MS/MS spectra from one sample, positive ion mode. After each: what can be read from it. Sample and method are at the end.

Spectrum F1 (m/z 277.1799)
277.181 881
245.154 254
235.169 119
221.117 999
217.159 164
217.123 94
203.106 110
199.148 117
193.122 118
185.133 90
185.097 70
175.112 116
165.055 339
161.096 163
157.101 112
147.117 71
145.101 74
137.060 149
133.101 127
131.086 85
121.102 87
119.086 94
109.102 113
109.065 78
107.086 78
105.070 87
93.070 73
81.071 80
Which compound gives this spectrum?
The ion is C17H25O3+. (p = 0.99). Elutes at 612 s.
Peak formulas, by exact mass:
81.071 C6H9+
93.070 C7H9+
105.070 C8H9+
107.086 C8H11+
109.065 C7H9O+
109.102 C8H13+
119.086 C9H11+
121.102 C9H13+
131.086 C10H11+
133.101 C10H13+
137.060 C8H9O2+
145.101 C11H13+
147.117 C11H15+
157.101 C12H13+
161.096 C11H13O+
165.055 C9H9O3+
175.112 C12H15O+
185.133 C14H17+
193.122 C12H17O2+
199.148 C15H19+
203.106 C13H15O2+
217.123 C14H17O2+
217.159 C15H21O+
221.117 C13H17O3+
235.169 C15H23O2+
245.154 C16H21O2+
277.181 C17H25O3+ (precursor)

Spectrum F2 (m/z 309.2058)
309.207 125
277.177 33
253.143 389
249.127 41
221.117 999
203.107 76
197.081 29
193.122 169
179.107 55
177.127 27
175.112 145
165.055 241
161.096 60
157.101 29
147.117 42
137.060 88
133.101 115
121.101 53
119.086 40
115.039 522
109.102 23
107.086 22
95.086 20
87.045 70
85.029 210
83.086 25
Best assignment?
Ion C18H29O4+, likely [M+H]+ of C18H28O4; structure open. (p = 0.87). Elutes at 614 s.
Peak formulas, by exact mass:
85.029 C4H5O2+
87.045 C4H7O2+
115.039 C5H7O3+
119.086 C9H11+
121.101 C9H13+
133.101 C10H13+
137.060 C8H9O2+
147.117 C11H15+
161.096 C11H13O+
165.055 C9H9O3+
175.112 C12H15O+
179.107 C11H15O2+
193.122 C12H17O2+
221.117 C13H17O3+
253.143 C14H21O4+
309.207 C18H29O4+ (precursor)

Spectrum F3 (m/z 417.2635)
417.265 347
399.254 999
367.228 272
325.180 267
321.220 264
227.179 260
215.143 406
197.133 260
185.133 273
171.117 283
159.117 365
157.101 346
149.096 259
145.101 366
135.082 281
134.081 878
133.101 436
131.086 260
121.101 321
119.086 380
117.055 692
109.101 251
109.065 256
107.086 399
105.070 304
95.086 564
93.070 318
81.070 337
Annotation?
The ion is C25H37O5+. (p = 1.00). Elutes at 619 s.
Peak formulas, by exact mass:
81.070 C6H9+
93.070 C7H9+
95.086 C7H11+
105.070 C8H9+
107.086 C8H11+
109.065 C7H9O+
109.101 C8H13+
117.055 C5H9O3+
119.086 C9H11+
121.101 C9H13+
131.086 C10H11+
133.101 C10H13+
145.101 C11H13+
149.096 C10H13O+
157.101 C12H13+
159.117 C12H15+
171.117 C13H15+
185.133 C14H17+
197.133 C15H17+
215.143 C15H19O+
227.179 C17H23+
367.228 C24H31O3+
399.254 C25H35O4+
417.265 C25H37O5+ (precursor)

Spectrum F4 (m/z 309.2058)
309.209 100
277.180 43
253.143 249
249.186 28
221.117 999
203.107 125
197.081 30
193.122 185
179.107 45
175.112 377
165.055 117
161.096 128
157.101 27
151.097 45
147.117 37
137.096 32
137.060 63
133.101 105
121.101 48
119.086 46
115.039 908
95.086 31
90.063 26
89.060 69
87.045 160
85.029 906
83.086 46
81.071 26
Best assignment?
Ion C18H29O4+, likely [M+H]+ of C18H28O4; structure open. (p = 0.83). Elutes at 620 s.
Peak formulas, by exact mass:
83.086 C6H11+
85.029 C4H5O2+
87.045 C4H7O2+
115.039 C5H7O3+
119.086 C9H11+
121.101 C9H13+
133.101 C10H13+
137.060 C8H9O2+
151.097 C6H15O4+
161.096 C11H13O+
165.055 C9H9O3+
175.112 C12H15O+
179.107 C11H15O2+
193.122 C12H17O2+
221.117 C13H17O3+
253.143 C14H21O4+
277.180 C17H25O3+
309.209 C18H29O4+ (precursor)

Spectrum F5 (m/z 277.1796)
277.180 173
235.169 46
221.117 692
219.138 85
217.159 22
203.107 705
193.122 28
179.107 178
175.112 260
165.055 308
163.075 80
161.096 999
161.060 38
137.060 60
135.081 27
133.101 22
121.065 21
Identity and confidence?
The ion is C17H25O3+. (p = 1.00). Elutes at 621 s.
Peak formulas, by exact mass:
137.060 C8H9O2+
161.096 C11H13O+
163.075 C10H11O2+
165.055 C9H9O3+
175.112 C12H15O+
179.107 C11H15O2+
203.107 C13H15O2+
219.138 C14H19O2+
221.117 C13H17O3+
235.169 C15H23O2+
277.180 C17H25O3+ (precursor)

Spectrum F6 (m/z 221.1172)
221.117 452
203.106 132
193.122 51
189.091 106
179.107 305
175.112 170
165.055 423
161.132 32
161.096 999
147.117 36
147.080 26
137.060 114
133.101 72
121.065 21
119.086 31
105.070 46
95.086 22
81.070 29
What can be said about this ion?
The ion is C13H17O3+. (p = 1.00). Elutes at 625 s.
Peak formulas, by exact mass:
105.070 C8H9+
133.101 C10H13+
137.060 C8H9O2+
161.096 C11H13O+
165.055 C9H9O3+
175.112 C12H15O+
179.107 C11H15O2+
189.091 C12H13O2+
193.122 C12H17O2+
203.106 C13H15O2+
221.117 C13H17O3+ (precursor)

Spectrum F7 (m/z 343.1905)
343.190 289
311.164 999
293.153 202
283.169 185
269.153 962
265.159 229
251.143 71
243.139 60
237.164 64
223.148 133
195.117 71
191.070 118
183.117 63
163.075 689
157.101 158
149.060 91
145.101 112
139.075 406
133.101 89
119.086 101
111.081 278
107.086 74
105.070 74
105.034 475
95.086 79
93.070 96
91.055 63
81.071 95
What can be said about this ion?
The ion is C21H27O4+. (p = 1.00). Elutes at 627 s.
Peak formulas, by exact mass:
81.071 C6H9+
91.055 C7H7+
93.070 C7H9+
95.086 C7H11+
105.034 C7H5O+
105.070 C8H9+
107.086 C8H11+
111.081 C7H11O+
119.086 C9H11+
133.101 C10H13+
139.075 C8H11O2+
145.101 C11H13+
149.060 C9H9O2+
157.101 C12H13+
163.075 C10H11O2+
183.117 C14H15+
191.070 C11H11O3+
195.117 C15H15+
223.148 C17H19+
237.164 C18H21+
243.139 C16H19O2+
251.143 C18H19O+
265.159 C19H21O+
269.153 C18H21O2+
293.153 C20H21O2+
311.164 C20H23O3+
343.190 C21H27O4+ (precursor)

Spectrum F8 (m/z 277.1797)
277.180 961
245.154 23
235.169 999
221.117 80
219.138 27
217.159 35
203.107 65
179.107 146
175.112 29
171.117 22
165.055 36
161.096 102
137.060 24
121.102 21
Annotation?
The ion is C17H25O3+. (p = 1.00). Elutes at 627 s.
Peak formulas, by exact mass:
161.096 C11H13O+
179.107 C11H15O2+
203.107 C13H15O2+
221.117 C13H17O3+
235.169 C15H23O2+
277.180 C17H25O3+ (precursor)

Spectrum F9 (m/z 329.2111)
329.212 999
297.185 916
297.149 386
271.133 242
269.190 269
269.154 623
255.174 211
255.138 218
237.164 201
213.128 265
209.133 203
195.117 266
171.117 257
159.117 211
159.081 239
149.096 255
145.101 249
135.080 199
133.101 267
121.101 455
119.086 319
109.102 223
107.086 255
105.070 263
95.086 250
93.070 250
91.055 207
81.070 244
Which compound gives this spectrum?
The ion is C21H29O3+. (p = 1.00). Elutes at 627 s.
Peak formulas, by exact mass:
81.070 C6H9+
91.055 C7H7+
93.070 C7H9+
95.086 C7H11+
105.070 C8H9+
107.086 C8H11+
109.102 C8H13+
119.086 C9H11+
121.101 C9H13+
133.101 C10H13+
135.080 C9H11O+
145.101 C11H13+
149.096 C10H13O+
159.081 C11H11O+
159.117 C12H15+
171.117 C13H15+
195.117 C15H15+
209.133 C16H17+
213.128 C15H17O+
237.164 C18H21+
255.138 C17H19O2+
269.154 C18H21O2+
269.190 C19H25O+
271.133 C17H19O3+
297.185 C20H25O2+
329.212 C21H29O3+ (precursor)

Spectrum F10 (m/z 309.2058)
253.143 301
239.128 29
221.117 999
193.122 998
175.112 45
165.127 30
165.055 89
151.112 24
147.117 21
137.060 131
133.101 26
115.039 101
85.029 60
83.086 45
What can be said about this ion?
Ion C18H29O4+, likely [M+H]+ of C18H28O4; structure open. (p = 0.98). Elutes at 631 s.
Peak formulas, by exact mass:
83.086 C6H11+
85.029 C4H5O2+
115.039 C5H7O3+
137.060 C8H9O2+
165.055 C9H9O3+
175.112 C12H15O+
193.122 C12H17O2+
221.117 C13H17O3+
253.143 C14H21O4+

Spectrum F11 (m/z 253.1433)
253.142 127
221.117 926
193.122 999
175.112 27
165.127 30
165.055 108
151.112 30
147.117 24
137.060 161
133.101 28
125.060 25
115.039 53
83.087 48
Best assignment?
Ion C14H21O4+, likely [M+H]+ of C14H20O4; structure open. (p = 0.98). Elutes at 632 s.
Peak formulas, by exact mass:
115.039 C5H7O3+
137.060 C8H9O2+
165.055 C9H9O3+
193.122 C12H17O2+
221.117 C13H17O3+
253.142 C14H21O4+ (precursor)
Candidates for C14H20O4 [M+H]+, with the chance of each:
9% COC(=O)CCC(=O)C1=C(C)C(=O)CCC1(C)C (in silico)
7% COC(=O)C1(C)CC2C(=O)CC1(C)C(=O)C2(C)C
84% none of these

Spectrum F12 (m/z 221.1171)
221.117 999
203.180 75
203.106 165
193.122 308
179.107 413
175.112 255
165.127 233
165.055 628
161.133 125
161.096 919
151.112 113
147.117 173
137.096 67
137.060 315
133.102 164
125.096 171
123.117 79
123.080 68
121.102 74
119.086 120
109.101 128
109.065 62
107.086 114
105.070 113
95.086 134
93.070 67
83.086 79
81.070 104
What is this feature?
The ion is C13H17O3+. (p = 1.00). Elutes at 633 s.
Peak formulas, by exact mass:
81.070 C6H9+
83.086 C6H11+
93.070 C7H9+
95.086 C7H11+
105.070 C8H9+
107.086 C8H11+
109.065 C7H9O+
109.101 C8H13+
119.086 C9H11+
121.102 C9H13+
123.080 C8H11O+
123.117 C9H15+
125.096 C8H13O+
133.102 C10H13+
137.060 C8H9O2+
137.096 C9H13O+
147.117 C11H15+
151.112 C10H15O+
161.096 C11H13O+
165.055 C9H9O3+
165.127 C11H17O+
175.112 C12H15O+
179.107 C11H15O2+
193.122 C12H17O2+
203.106 C13H15O2+
221.117 C13H17O3+ (precursor)

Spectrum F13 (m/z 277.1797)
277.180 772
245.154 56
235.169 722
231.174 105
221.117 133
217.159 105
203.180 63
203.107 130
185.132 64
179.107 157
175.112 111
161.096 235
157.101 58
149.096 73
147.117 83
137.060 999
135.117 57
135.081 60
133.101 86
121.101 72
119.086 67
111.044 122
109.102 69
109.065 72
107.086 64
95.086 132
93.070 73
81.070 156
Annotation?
The ion is C17H25O3+. (p = 1.00). Elutes at 634 s.
Peak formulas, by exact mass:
81.070 C6H9+
93.070 C7H9+
95.086 C7H11+
107.086 C8H11+
109.065 C7H9O+
109.102 C8H13+
111.044 C6H7O2+
119.086 C9H11+
121.101 C9H13+
133.101 C10H13+
135.081 C9H11O+
135.117 C10H15+
137.060 C8H9O2+
147.117 C11H15+
149.096 C10H13O+
157.101 C12H13+
161.096 C11H13O+
175.112 C12H15O+
179.107 C11H15O2+
203.107 C13H15O2+
203.180 C15H23+
217.159 C15H21O+
231.174 C16H23O+
235.169 C15H23O2+
245.154 C16H21O2+
277.180 C17H25O3+ (precursor)

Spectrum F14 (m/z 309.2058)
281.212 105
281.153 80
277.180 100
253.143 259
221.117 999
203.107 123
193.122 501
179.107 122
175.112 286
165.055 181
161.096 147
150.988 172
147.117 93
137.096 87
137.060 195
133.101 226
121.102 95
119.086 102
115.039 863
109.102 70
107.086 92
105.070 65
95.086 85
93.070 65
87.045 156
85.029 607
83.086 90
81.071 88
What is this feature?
The ion is C18H29O4+. (p = 1.00). Elutes at 637 s.
Peak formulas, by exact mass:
81.071 C6H9+
83.086 C6H11+
85.029 C4H5O2+
87.045 C4H7O2+
93.070 C7H9+
95.086 C7H11+
105.070 C8H9+
107.086 C8H11+
109.102 C8H13+
115.039 C5H7O3+
119.086 C9H11+
121.102 C9H13+
133.101 C10H13+
137.060 C8H9O2+
137.096 C9H13O+
147.117 C11H15+
161.096 C11H13O+
165.055 C9H9O3+
175.112 C12H15O+
179.107 C11H15O2+
193.122 C12H17O2+
221.117 C13H17O3+
253.143 C14H21O4+
277.180 C17H25O3+
281.212 C17H29O3+

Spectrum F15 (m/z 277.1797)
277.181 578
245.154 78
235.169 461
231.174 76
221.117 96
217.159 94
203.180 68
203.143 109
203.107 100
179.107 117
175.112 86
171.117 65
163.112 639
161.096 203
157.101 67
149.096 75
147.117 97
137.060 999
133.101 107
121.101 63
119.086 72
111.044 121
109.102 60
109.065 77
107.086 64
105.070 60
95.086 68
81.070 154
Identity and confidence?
The ion is C17H25O3+. (p = 1.00). Elutes at 640 s.
Peak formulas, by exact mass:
81.070 C6H9+
95.086 C7H11+
105.070 C8H9+
107.086 C8H11+
109.065 C7H9O+
109.102 C8H13+
111.044 C6H7O2+
119.086 C9H11+
121.101 C9H13+
133.101 C10H13+
137.060 C8H9O2+
147.117 C11H15+
149.096 C10H13O+
157.101 C12H13+
161.096 C11H13O+
163.112 C11H15O+
171.117 C13H15+
175.112 C12H15O+
179.107 C11H15O2+
203.107 C13H15O2+
203.143 C14H19O+
203.180 C15H23+
217.159 C15H21O+
221.117 C13H17O3+
231.174 C16H23O+
235.169 C15H23O2+
245.154 C16H21O2+
277.181 C17H25O3+ (precursor)

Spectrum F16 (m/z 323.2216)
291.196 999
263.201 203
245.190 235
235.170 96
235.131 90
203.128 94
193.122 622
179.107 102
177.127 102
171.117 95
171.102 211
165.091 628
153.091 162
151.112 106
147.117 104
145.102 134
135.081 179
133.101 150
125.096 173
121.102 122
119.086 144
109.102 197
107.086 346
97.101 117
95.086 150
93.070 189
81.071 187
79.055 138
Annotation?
Ion C19H31O4+, likely [M+H]+ of C19H30O4; structure open. (p = 0.95). Elutes at 646 s.
Peak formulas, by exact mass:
79.055 C6H7+
81.071 C6H9+
93.070 C7H9+
95.086 C7H11+
97.101 C7H13+
107.086 C8H11+
109.102 C8H13+
119.086 C9H11+
121.102 C9H13+
125.096 C8H13O+
133.101 C10H13+
135.081 C9H11O+
145.102 C11H13+
147.117 C11H15+
151.112 C10H15O+
153.091 C9H13O2+
165.091 C10H13O2+
171.102 C9H15O3+
171.117 C13H15+
177.127 C12H17O+
179.107 C11H15O2+
193.122 C12H17O2+
203.128 C10H19O4+
235.170 C15H23O2+
245.190 C17H25O+
263.201 C17H27O2+
291.196 C18H27O3+

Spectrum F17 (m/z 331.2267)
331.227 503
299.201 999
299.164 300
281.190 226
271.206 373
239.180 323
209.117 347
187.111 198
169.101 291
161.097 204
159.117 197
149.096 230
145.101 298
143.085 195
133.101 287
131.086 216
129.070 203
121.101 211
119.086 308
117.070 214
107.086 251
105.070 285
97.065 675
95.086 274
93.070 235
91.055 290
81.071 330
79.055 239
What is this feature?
The ion is C21H31O3+. (p = 1.00). Elutes at 648 s.
Peak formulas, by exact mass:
79.055 C6H7+
81.071 C6H9+
91.055 C7H7+
93.070 C7H9+
95.086 C7H11+
97.065 C6H9O+
105.070 C8H9+
107.086 C8H11+
117.070 C9H9+
119.086 C9H11+
121.101 C9H13+
129.070 C10H9+
131.086 C10H11+
133.101 C10H13+
143.085 C11H11+
145.101 C11H13+
149.096 C10H13O+
159.117 C12H15+
161.097 C11H13O+
169.101 C13H13+
187.111 C13H15O+
239.180 C18H23+
271.206 C19H27O+
281.190 C20H25O+
299.201 C20H27O2+
331.227 C21H31O3+ (precursor)

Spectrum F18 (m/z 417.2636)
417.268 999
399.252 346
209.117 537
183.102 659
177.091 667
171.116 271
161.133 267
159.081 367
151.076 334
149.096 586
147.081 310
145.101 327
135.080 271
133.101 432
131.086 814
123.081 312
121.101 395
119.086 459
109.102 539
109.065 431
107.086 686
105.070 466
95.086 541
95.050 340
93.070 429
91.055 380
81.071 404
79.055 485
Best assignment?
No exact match. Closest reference: Bufalin, CC12CCC(O)CC1CCC1C2CCC2(C)C(c3ccc(=O)oc3)CCC12O ([M+H]+ 387.2530), shifted by +30.0106 (+CH2O). Ion C25H37O5+, neutral C25H36O5. The link is tentative. Elutes at 648 s.
Peak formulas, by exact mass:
79.055 C6H7+
81.071 C6H9+
91.055 C7H7+
93.070 C7H9+
95.050 C6H7O+
95.086 C7H11+
105.070 C8H9+
107.086 C8H11+
109.065 C7H9O+
109.102 C8H13+
119.086 C9H11+
121.101 C9H13+
123.081 C8H11O+
131.086 C10H11+
133.101 C10H13+
135.080 C9H11O+
145.101 C11H13+
147.081 C10H11O+
149.096 C10H13O+
151.076 C9H11O2+
159.081 C11H11O+
161.133 C12H17+
177.091 C11H13O2+
417.268 C25H37O5+ (precursor)

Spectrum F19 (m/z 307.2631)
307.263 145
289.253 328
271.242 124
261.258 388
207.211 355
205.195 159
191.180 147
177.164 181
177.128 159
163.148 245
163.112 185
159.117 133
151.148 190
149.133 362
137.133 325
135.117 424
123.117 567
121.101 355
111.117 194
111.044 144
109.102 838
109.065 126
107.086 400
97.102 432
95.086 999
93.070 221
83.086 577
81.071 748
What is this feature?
The ion is C20H35O2+. (p = 1.00). Elutes at 657 s.
Peak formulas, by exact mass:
81.071 C6H9+
83.086 C6H11+
93.070 C7H9+
95.086 C7H11+
97.102 C7H13+
107.086 C8H11+
109.065 C7H9O+
109.102 C8H13+
111.044 C6H7O2+
111.117 C8H15+
121.101 C9H13+
123.117 C9H15+
135.117 C10H15+
137.133 C10H17+
149.133 C11H17+
151.148 C11H19+
159.117 C12H15+
163.112 C11H15O+
163.148 C12H19+
177.128 C12H17O+
177.164 C13H21+
191.180 C14H23+
205.195 C15H25+
207.211 C15H27+
261.258 C19H33+
271.242 C20H31+
289.253 C20H33O+
307.263 C20H35O2+ (precursor)

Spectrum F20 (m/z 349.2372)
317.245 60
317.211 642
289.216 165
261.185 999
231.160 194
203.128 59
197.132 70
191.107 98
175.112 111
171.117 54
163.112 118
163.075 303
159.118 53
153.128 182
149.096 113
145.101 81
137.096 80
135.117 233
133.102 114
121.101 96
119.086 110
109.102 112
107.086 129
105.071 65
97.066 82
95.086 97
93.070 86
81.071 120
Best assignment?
Ion C21H33O4+, likely [M+H]+ of C21H32O4; structure open. (p = 0.88). Elutes at 659 s.
Peak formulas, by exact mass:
81.071 C6H9+
93.070 C7H9+
95.086 C7H11+
97.066 C6H9O+
105.071 C8H9+
107.086 C8H11+
109.102 C8H13+
119.086 C9H11+
121.101 C9H13+
133.102 C10H13+
135.117 C10H15+
137.096 C9H13O+
145.101 C11H13+
149.096 C10H13O+
153.128 C10H17O+
159.118 C12H15+
163.075 C10H11O2+
163.112 C11H15O+
171.117 C13H15+
175.112 C12H15O+
191.107 C12H15O2+
203.128 C10H19O4+
231.160 C12H23O4+
261.185 C17H25O2+
289.216 C19H29O2+
317.211 C20H29O3+

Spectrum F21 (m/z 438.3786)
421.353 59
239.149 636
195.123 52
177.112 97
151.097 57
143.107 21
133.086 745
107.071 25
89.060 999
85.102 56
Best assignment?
Ion C23H52NO6+, likely [M+NH4]+ of C23H48O6; structure open. Likely class: Organooxygen compounds. (p = 0.94). Elutes at 662 s.
Peak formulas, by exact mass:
85.102 C6H13+
151.097 C6H15O4+
195.123 C8H19O5+
239.149 C10H23O6+
421.353 C23H49O6+
Candidates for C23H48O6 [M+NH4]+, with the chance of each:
22% 2-[2-[2-[2-(2-tridecoxyethoxy)ethoxy]ethoxy]ethoxy]ethanol, CCCCCCCCCCCCCOCCOCCOCCOCCOCCO
5% CCCCCCCCCCCC(C)OCCOCCOCCOCCOCCO (in silico)
73% none of these

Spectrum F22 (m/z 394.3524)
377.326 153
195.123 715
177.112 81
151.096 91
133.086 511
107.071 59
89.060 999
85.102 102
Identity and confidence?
Ion C21H48NO5+, likely [M+NH4]+ of C21H44O5; structure open. (p = 0.97). Elutes at 662 s.
Peak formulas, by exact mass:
85.102 C6H13+
107.071 C4H11O3+
151.096 C6H15O4+
195.123 C8H19O5+
377.326 C21H45O5+
Candidates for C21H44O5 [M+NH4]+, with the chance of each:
13% 2-[2-[2-(2-tridecoxyethoxy)ethoxy]ethoxy]ethanol, CCCCCCCCCCCCCOCCOCCOCCOCCO
6% 2-[2-[2-(2-tridecan-7-yloxyethoxy)ethoxy]ethoxy]ethanol, CCCCCCC(CCCCCC)OCCOCCOCCOCCO
4% CCCCCCCCCCCC(C)OCCOCCOCCOCCO (in silico)
77% none of these

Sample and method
Source given for the study: environmental samples
Mass spectrometer: Q Exactive
Preparation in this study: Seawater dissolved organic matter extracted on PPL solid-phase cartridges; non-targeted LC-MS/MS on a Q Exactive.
Extract: PPL solid-phase extraction
Setting: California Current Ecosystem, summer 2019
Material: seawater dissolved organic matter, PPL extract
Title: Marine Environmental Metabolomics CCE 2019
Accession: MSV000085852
